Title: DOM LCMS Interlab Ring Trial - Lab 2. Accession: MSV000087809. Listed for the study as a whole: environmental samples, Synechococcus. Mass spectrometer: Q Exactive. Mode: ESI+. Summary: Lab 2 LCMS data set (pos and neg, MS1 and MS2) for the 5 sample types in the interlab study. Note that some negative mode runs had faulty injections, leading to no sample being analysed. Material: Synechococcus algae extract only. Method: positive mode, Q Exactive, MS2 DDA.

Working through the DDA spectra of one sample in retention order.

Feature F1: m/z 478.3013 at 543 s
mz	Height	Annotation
55.0545	12	C4H7+
81.0700	10	C6H9+
83.0856	14	C6H11+
93.0701	10	C7H9+
97.0651	38	C6H9O+
97.1014	26	C7H13+
99.0443	33	C5H7O2+
101.0600	13	C5H9O2+
107.0859	19	C8H11+
109.0650	11	C7H9O+
109.1016	14	C8H13+
111.0807	14	C7H11O+
113.0598	17	C6H9O2+
115.0753	13	C6H11O2+
123.0805	24
125.0961	61
153.0911	15	C9H13O2+
189.1120	22	C9H17O4+
203.1272	39	C10H19O4+
227.1276	24	C12H19O4+
259.1541	100	C13H23O5+
443.2647	29	C23H39O8+ (loss of H2O + NH3)
-> Ion C23H44NO9+, likely [M+NH4]+ of C23H40O9; structure open.

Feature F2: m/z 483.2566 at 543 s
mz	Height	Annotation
69.0699	7	C5H9+
81.0702	7	C6H9+
83.0858	6	C6H11+
95.0859	11	C7H11+
97.0649	17	C6H9O+
99.0446	9	C5H7O2+
101.0599	7	C5H9O2+
107.0860	9	C8H11+
109.1017	12	C8H13+
111.0809	9	C7H11O+
121.1014	10
123.0420	16	C5H8NaO2+
123.0806	21
125.0964	11
137.0962	8
179.1064	6	C11H15O2+
181.0842	8	C8H14NaO3+
225.1101	16	C10H18NaO4+
237.1109	8	C11H18NaO4+
281.1364	14	C13H22NaO5+
295.1519	7	C14H24NaO5+ (loss of C9H16O4)
483.2566	100	C23H40NaO9+ (precursor)
-> Ion C23H40NaO9+, likely [M+Na]+ of C23H40O9; structure open. Another ion of the same compound would help confirm this.

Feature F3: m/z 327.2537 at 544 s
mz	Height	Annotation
55.0545	24	C4H7+
57.0701	31	C4H9+
67.0542	35	C5H7+
69.0699	53	C5H9+
71.0855	51	C5H11+
81.0700	68	C6H9+
83.0856	50	C6H11+
93.0701	29	C7H9+
95.0857	80	C7H11+
97.0651	32	C6H9O+
97.1013	42	C7H13+
99.0807	60	C6H11O+
107.0858	31	C8H11+
109.1014	66	C8H13+
121.1012	44
123.0805	39
123.1169	34	C9H15+
135.1167	36	C10H15+ (loss of C9H20O4)
137.0959	31
217.1953	33	C16H25+ (loss of C3H10O4)
271.2273	45
327.2532	100	C19H35O4+ (precursor)
-> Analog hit: MG 18:1 | [M+H]+ | delta -30.0470 | -C2H6. Likely C19H34O4, observed as [M+H]+. The scaffold is a hypothesis.

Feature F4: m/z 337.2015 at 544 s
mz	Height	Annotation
67.0542	10	C5H7+
81.0699	12	C6H9+
85.0649	18	C5H9O+
93.0703	9	C7H9+
95.0494	14	C6H7O+
95.0857	18	C7H11+
97.0651	12	C6H9O+
99.0807	12	C6H11O+
107.0858	12	C8H11+
109.0648	12	C7H9O+
109.1015	18	C8H13+
113.0599	100	C6H9O2+
119.0857	10	C9H11+
121.1013	19
123.0806	28
179.1063	15	C11H15O2+ (loss of C8H14O3)
193.1223	15	C12H17O2+ (loss of C7H12O3)
235.1326	12	C14H19O3+ (loss of C5H10O2)
259.1694	12	C17H23O2+ (loss of C2H6O3)
287.1644	28	C18H23O3+ (loss of CH6O2)
305.1746	54	C18H25O4+ (loss of CH4O)
337.1996	29	C19H29O5+ (precursor)
-> Ion formula probably C19H29O5+.

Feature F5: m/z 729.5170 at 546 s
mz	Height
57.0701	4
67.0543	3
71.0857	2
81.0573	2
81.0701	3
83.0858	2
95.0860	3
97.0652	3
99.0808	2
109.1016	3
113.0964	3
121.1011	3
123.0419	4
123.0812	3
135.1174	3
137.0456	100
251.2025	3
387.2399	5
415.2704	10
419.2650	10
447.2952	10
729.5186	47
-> No confident match or formula.

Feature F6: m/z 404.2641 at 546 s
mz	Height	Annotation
69.0699	24	C5H9+
81.0699	23	C6H9+
95.0857	42	C7H11+
97.0650	70	C6H9O+
99.0444	48	C5H7O2+
99.0807	33	C6H11O+
101.0603	33	C5H9O2+
107.0857	23	C8H11+
109.0647	28	C7H9O+
109.1014	42	C8H13+
111.0806	26	C7H11O+
113.0599	40	C6H9O2+
115.0754	21	C6H11O2+
121.1011	24
123.0806	42
124.0393	100
125.0962	27
137.0961	24
153.0911	21	C9H13O2+
169.0854	26	C9H13O3+
173.1171	38	C9H17O3+
187.1328	20	C10H19O3+
-> Composition C20H38NO7+; not identified further.

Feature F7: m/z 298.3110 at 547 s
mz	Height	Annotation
55.0544	12	C4H7+
57.0701	25	C4H9+
67.0543	5	C5H7+
69.0699	29	C5H9+
71.0856	16	C5H11+
81.0700	8	C6H9+
83.0857	34	C6H11+
85.1012	10	C6H13+
87.0442	10
95.0492	5
95.0858	19	C7H11+
97.1015	34	C7H13+
107.0858	5	C8H11+ (loss of C11H29NO)
109.1013	15	C8H13+ (loss of C11H27NO)
111.0445	6
111.1172	21	C8H15+ (loss of C11H25NO)
123.1171	6	C9H15+ (loss of C10H25NO)
125.1327	6	C9H17+ (loss of C10H23NO)
139.0751	5
269.2841	42	C18H37O+ (loss of CH3N)
280.2343	12
298.3106	100	C19H40NO+ (precursor)
-> Composition C19H40NO+; not identified further.

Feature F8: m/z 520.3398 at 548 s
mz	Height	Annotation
60.0809	4	C3H10N+
81.0699	2
86.0965	19	C5H12N+
95.0857	3
97.0651	6	C6H9O+
99.0443	5	C5H7O2+
104.1073	89	C5H14NO+
109.0649	2
109.1012	2
113.0600	3
121.1012	2
123.0805	4
125.0000	6	C2H6O4P+
184.0731	100	C5H15NO4P+
502.3300	6	C26H49NO6P+ (loss of H2O)
520.3389	29	C26H51NO7P+ (precursor)
-> LPC 18:2, C26H50NO7P, [M+H]+; lysophosphatidylcholine by its class-specific fragments. Double-bond position and branching are not determined.

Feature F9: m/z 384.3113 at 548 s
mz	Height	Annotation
69.0701	14	C5H9+
81.0702	23	C6H9+
95.0857	19	C7H11+
107.0863	14	C8H11+
109.1014	34	C8H13+
111.0809	14	C7H11O+
113.0967	14	C7H13O+
114.1278	49	C7H16N+
116.0713	15	C5H10NO2+
116.1072	100	C6H14NO+
121.1011	22
123.0804	21
123.1173	14	C9H15+
130.0500	24	C5H8NO3+
140.1067	34	C8H14NO+
155.1068	75	C9H15O2+
158.1176	60	C8H16NO2+
223.2056	18	C15H27O+ (loss of C7H15NO3)
251.2009	24	C16H27O2+ (loss of C6H15NO2)
269.2112	18	C16H29O3+ (loss of C6H13NO)
283.2628	24	C18H35O2+ (loss of C4H7NO2)
303.1609	15
-> Ion formula probably C22H42NO4+.

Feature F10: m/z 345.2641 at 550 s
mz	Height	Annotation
57.0701	97	C4H9+
67.0542	41	C5H7+
69.0698	53	C5H9+
81.0700	56	C6H9+
83.0856	44	C6H11+
85.1014	48	C6H13+
93.0701	33	C7H9+
95.0857	92	C7H11+
97.0652	38	C6H9O+
97.1014	55	C7H13+
109.1014	76	C8H13+
113.0962	69	C7H13O+
121.1012	53
123.1168	32	C9H15+
125.0960	47
127.1117	95	C8H15O+
133.1010	41	C10H13+
139.1115	40	C9H15O+
271.2266	37	C16H31O3+ (loss of C3H6O2)
277.2167	56	C18H29O2+ (loss of CH8O3)
309.2420	43	C19H33O3+ (loss of 2 H2O)
327.2531	100	C19H35O4+ (loss of H2O)
-> Ion C19H37O5+, likely [M+H]+ of C19H36O5; structure open.

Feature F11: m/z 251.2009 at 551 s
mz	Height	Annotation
57.0701	32	C4H9+ (loss of C12H18O2)
59.0493	100	C3H7O+ (loss of C13H20O)
67.0543	26	C5H7+ (loss of C11H20O2)
81.0700	45	C6H9+ (loss of C10H18O2)
85.0649	34	C5H9O+ (loss of C11H18O)
93.0704	20	C7H9+ (loss of C9H18O2)
95.0858	62	C7H11+ (loss of C9H16O2)
97.0650	25	C6H9O+ (loss of C10H18O)
107.0857	25	C8H11+ (loss of C8H16O2)
109.0649	20	C7H9O+ (loss of C9H18O)
109.1014	53	C8H13+ (loss of C8H14O2)
117.0910	23	C6H13O2+ (loss of C10H14)
121.1013	32
123.0806	41
123.1169	21	C9H15+ (loss of C7H12O2)
125.0596	28	C7H9O2+ (loss of C9H18)
133.1009	33	C10H13+ (loss of C6H14O2)
135.1168	21	C10H15+ (loss of C6H12O2)
147.1169	17	C11H15+ (loss of C5H12O2)
167.1068	18	C10H15O2+ (loss of C6H12)
233.1898	21	C16H25O+ (loss of H2O)
251.2006	87	C16H27O2+ (precursor)
-> Composition C16H27O2+; not identified further. Co-elutes with F9, which gives this ion as a fragment: possibly formed in the source.

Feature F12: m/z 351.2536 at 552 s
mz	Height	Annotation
67.0543	37	C5H7+
69.0699	38	C5H9+
71.0856	75	C5H11+
79.0542	32	C6H7+
81.0701	52	C6H9+
83.0855	31	C6H11+
93.0701	59	C7H9+
95.0858	62	C7H11+
97.0649	38	C6H9O+
99.0807	74	C6H11O+
107.0859	48	C8H11+
109.1015	61	C8H13+
119.0857	38	C9H11+
121.1013	50
123.0806	100
133.1012	37	C10H13+
135.1168	38	C10H15+
151.1117	50	C10H15O+
161.1327	39	C12H17+ (loss of C9H18O4)
179.1426	48	C12H19O+ (loss of C9H16O3)
277.2157	76	C18H29O2+ (loss of C3H6O2)
351.2531	82	C21H35O4+ (precursor)
-> Level 3: related to FA 18:3;O, with +C3H4O (+56.0262 Da). Ion C21H35O4+, neutral C21H34O4. The scaffold is a hypothesis.

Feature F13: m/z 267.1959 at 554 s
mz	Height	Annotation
57.0338	12	C3H5O+
67.0542	14	C5H7+
69.0698	12	C5H9+ (loss of C11H18O3)
71.0492	12	C4H7O+ (loss of C12H20O2)
81.0700	20	C6H9+ (loss of C10H18O3)
85.0649	13	C5H9O+ (loss of C11H18O2)
93.0701	18	C7H9+ (loss of C9H18O3)
95.0494	12	C6H7O+ (loss of C10H20O2)
95.0857	25	C7H11+ (loss of C9H16O3)
107.0857	20	C8H11+ (loss of C8H16O3)
109.0650	35	C7H9O+ (loss of C9H18O2)
109.1014	20	C8H13+ (loss of C8H14O3)
119.0857	17	C9H11+ (loss of C7H16O3)
121.1013	25
123.0805	43
133.1013	14	C10H13+ (loss of C6H14O3)
135.1168	11	C10H15+ (loss of C6H12O3)
137.0960	12
169.0859	19	C9H13O3+ (loss of C7H14)
209.1172	11	C12H17O3+ (loss of C4H10)
249.1849	73	C16H25O2+ (loss of H2O)
267.1953	100	C16H27O3+ (precursor)
-> Composition C16H27O3+; not identified further.

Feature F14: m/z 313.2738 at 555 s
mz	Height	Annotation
55.0545	4	C4H7+
57.0337	15	C3H5O+
57.0701	47	C4H9+
67.0542	7	C5H7+
69.0699	9	C5H9+
71.0855	34	C5H11+
81.0700	15	C6H9+
83.0856	14	C6H11+
85.1013	24	C6H13+
89.0598	3
95.0857	23	C7H11+
97.0649	4	C6H9O+
97.1015	8	C7H13+
107.0859	4	C8H11+
109.1015	16	C8H13+
121.1013	4
123.0805	4
123.1170	7	C9H15+ (loss of C10H22O3)
181.0834	4
239.2374	5	C16H31O+ (loss of C3H6O2)
257.2474	5	C16H33O2+ (loss of C3H4O)
313.2737	100	C19H37O3+ (precursor)
-> Composition C19H37O3+; not identified further.

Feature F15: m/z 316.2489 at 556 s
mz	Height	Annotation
57.0702	3
71.0491	3
81.0699	8	C6H9+
85.0649	6	C5H9O+
95.0858	5	C7H11+
99.0808	9	C6H11O+
101.0599	2
107.0859	3
109.0650	3
109.1017	3
113.0598	3
121.1012	4
123.0805	5
129.0547	3
137.0960	6
203.1797	2
239.2007	4	C15H27O2+ (loss of C2H7NO2)
249.1850	35	C16H25O2+ (loss of CH9NO2)
267.1955	100	C16H27O3+ (loss of CH7NO)
281.1404	3
281.2111	11	C17H29O3+ (loss of H2O + NH3)
299.2204	4
-> Composition C17H34NO4+; not identified further.

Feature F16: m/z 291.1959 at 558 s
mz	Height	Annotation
67.0544	19	C5H7+
71.0855	18	C5H11+
79.0545	14	C6H7+
81.0701	25	C6H9+
93.0702	24	C7H9+ (loss of C11H18O3)
95.0859	19	C7H11+ (loss of C11H16O3)
107.0858	24	C8H11+ (loss of C10H16O3)
109.0648	14	C7H9O+ (loss of C11H18O2)
109.1015	24	C8H13+ (loss of C10H14O3)
119.0856	16	C9H11+ (loss of C9H16O3)
121.1011	21
123.0804	16
135.0803	17	C9H11O+ (loss of C9H16O2)
135.1166	14	C10H15+ (loss of C8H12O3)
147.1170	16	C11H15+ (loss of C7H12O3)
165.0911	44	C10H13O2+ (loss of C8H14O)
170.0892	25
193.1218	23	C12H17O2+ (loss of C6H10O)
228.1316	16
245.1900	16	C17H25O+ (loss of CH2O2)
273.1850	30	C18H25O2+ (loss of H2O)
291.1953	100	C18H27O3+ (precursor)
-> Composition C18H27O3+; not identified further.

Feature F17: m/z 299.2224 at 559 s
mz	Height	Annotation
67.0543	6	C5H7+
71.0856	24	C5H11+
81.0700	31	C6H9+
83.0856	6	C6H11+
93.0700	6	C7H9+
95.0857	19	C7H11+
99.0807	71	C6H11O+
107.0858	9	C8H11+ (loss of C9H20O4)
109.1014	9	C8H13+ (loss of C9H18O4)
113.0963	7	C7H13O+ (loss of C10H18O3)
119.0857	6	C9H11+ (loss of C8H20O4)
123.0804	6
133.1011	10	C10H13+ (loss of C7H18O4)
135.0803	5	C9H11O+ (loss of C8H20O3)
137.0960	10
151.1118	34	C10H15O+ (loss of C7H16O3)
155.1066	7	C9H15O2+ (loss of C8H16O2)
203.1794	8	C15H23+ (loss of C2H8O4)
221.1902	9	C15H25O+ (loss of C2H6O3)
249.1850	47	C16H25O2+ (loss of CH6O2)
267.1955	100	C16H27O3+ (loss of CH4O)
281.2108	12	C17H29O3+ (loss of H2O)
-> Ion C17H31O4+, likely [M+H]+ of C17H30O4; structure open.

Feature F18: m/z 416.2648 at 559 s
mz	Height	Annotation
69.0698	15	C5H9+
83.0857	13	C6H11+
95.0858	15	C7H11+
97.0652	13	C6H9O+
97.1015	17	C7H13+
99.0443	17	C5H7O2+
107.0856	12	C8H11+
109.1015	16	C8H13+
111.0807	11	C7H11O+
111.1171	64	C8H15+
113.0598	10	C6H9O2+
123.0806	23
123.1171	10	C9H15+
125.0963	29
136.1120	100
153.0911	11	C9H13O2+
179.1065	27	C11H15O2+
189.1120	16	C9H17O4+
203.1275	37	C10H19O4+
367.2114	19	C20H31O6+ (loss of CH7NO)
385.2232	20	C20H33O7+ (loss of CH5N)
399.2373	12	C21H35O7+ (loss of NH3)
-> Ion formula probably C21H38NO7+.

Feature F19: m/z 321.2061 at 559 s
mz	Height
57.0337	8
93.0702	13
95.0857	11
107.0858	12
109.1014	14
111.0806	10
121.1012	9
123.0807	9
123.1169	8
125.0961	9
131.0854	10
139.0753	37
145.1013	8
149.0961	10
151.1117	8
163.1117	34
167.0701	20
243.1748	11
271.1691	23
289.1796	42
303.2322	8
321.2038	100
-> No annotation.

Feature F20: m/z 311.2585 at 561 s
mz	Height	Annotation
55.0545	18	C4H7+
57.0337	18	C3H5O+
57.0701	14	C4H9+
67.0543	18	C5H7+
69.0699	38	C5H9+
71.0856	9	C5H11+
81.0700	31	C6H9+
83.0856	34	C6H11+
93.0702	12	C7H9+
95.0858	31	C7H11+
97.0651	9	C6H9O+
97.1015	22	C7H13+
107.0859	11	C8H11+
109.1014	16	C8H13+
111.0806	7	C7H11O+
121.1013	21
123.0806	7
123.1169	10	C9H15+ (loss of C10H20O3)
135.1167	16	C10H15+ (loss of C9H20O3)
149.1325	8	C11H17+ (loss of C8H18O3)
237.2215	7	C16H29O+ (loss of C3H6O2)
311.2583	100	C19H35O3+ (precursor)
-> Composition C19H35O3+; not identified further.

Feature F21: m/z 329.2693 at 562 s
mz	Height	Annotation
55.0545	23	C4H7+
57.0701	23	C4H9+
67.0543	40	C5H7+
69.0699	50	C5H9+
71.0856	18	C5H11+
81.0700	72	C6H9+
83.0856	59	C6H11+
93.0701	28	C7H9+
95.0858	63	C7H11+
97.0651	24	C6H9O+
97.1015	47	C7H13+
107.0858	33	C8H11+
109.1014	37	C8H13+
121.1013	100
123.1169	36	C9H15+
135.1168	81	C10H15+ (loss of C9H22O4)
137.1324	27	C10H17+ (loss of C9H20O4)
149.1325	35	C11H17+ (loss of C8H20O4)
219.2109	98	C16H27+ (loss of C3H10O4)
237.2214	90	C16H29O+ (loss of C3H8O3)
251.2006	18	C16H27O2+ (loss of C3H10O2)
311.2582	63	C19H35O3+ (loss of H2O)
-> Composition C19H37O4+; not identified further. Likely class: Glycerolipids.

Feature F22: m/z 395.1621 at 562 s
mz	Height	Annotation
55.0545	9	C4H7+
57.0701	24	C4H9+
73.0649	10	C4H9O+
83.0857	5	C6H11+
89.0599	100	C4H9O2+
101.0965	14	C6H13O+
107.0706	5	C4H11O3+
109.1015	3
123.0805	2
130.0863	7
142.1227	4
145.1224	31	C8H17O2+
197.2011	3
251.0469	25	C12H12O4P+ (loss of C8H16O2)
277.0627	3
377.3531	2
395.1637	4	C20H28O6P+ (precursor)
-> Ion C20H28O6P+, likely [M+H]+ of C20H27O6P; structure open.
Structure candidates for C20H27O6P [M+H]+, most likely first: CCCCOCCOCCOP(=O)(Oc1ccccc1)Oc1ccccc1 (in silico), p=0.20; not listed, p=0.80

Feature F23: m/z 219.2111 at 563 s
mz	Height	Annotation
67.0543	19	C5H7+ (loss of C11H20)
79.0543	14	C6H7+ (loss of C10H20)
81.0700	28	C6H9+ (loss of C10H18)
83.0856	8	C6H11+ (loss of C10H16)
93.0702	24	C7H9+ (loss of C9H18)
95.0859	25	C7H11+ (loss of C9H16)
107.0858	36	C8H11+ (loss of C8H16)
109.1014	11	C8H13+ (loss of C8H14)
119.0857	10	C9H11+ (loss of C7H16)
121.1013	75
123.1169	10	C9H15+ (loss of C7H12)
131.0858	8
135.1167	65	C10H15+ (loss of C6H12)
137.1323	9	C10H17+ (loss of C6H10)
149.1328	23	C11H17+ (loss of C5H10)
159.1170	19
161.0960	10
161.1325	8	C12H17+ (loss of C4H10)
163.1481	8	C12H19+ (loss of C4H8)
177.1271	12
201.1268	12
219.2108	100	C16H27+ (precursor)
-> Composition C16H27+; not identified further. Possibly formed in the source.

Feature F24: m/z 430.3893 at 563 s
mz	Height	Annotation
69.0688	2
71.0845	2
81.0688	3
83.0843	3
95.0844	5
97.0638	3
99.0430	3
99.0794	2
107.0845	3
109.0637	3
109.1000	5
113.0585	2
121.1012	3
123.0805	5
123.1155	2
125.0961	3
137.0960	2
150.1278	28	C10H16N+
169.0856	3
311.2947	100	C20H39O2+ (loss of C5H13NO2)
-> Composition C25H52NO4+; not identified further.

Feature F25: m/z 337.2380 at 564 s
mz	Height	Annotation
69.0699	4
81.0701	4	C6H9+
93.0702	3
95.0857	6	C7H11+
97.0651	4	C6H9O+
105.0701	4	C8H9+
107.0858	5	C8H11+
109.1014	7	C8H13+
119.0857	22	C9H11+
121.1013	5
123.0805	8
123.1170	3
133.1012	11	C10H13+
137.0961	3
143.0855	3
161.0961	16	C11H13O+ (loss of C9H20O3)
245.1900	14	C17H25O+ (loss of C3H8O3)
255.1744	5	C18H23O+ (loss of C2H10O3)
273.1850	100	C18H25O2+ (loss of C2H8O2)
287.1648	9
305.2106	12	C19H29O3+ (loss of CH4O)
337.2360	9	C20H33O4+ (precursor)
-> Composition C20H33O4+; not identified further.
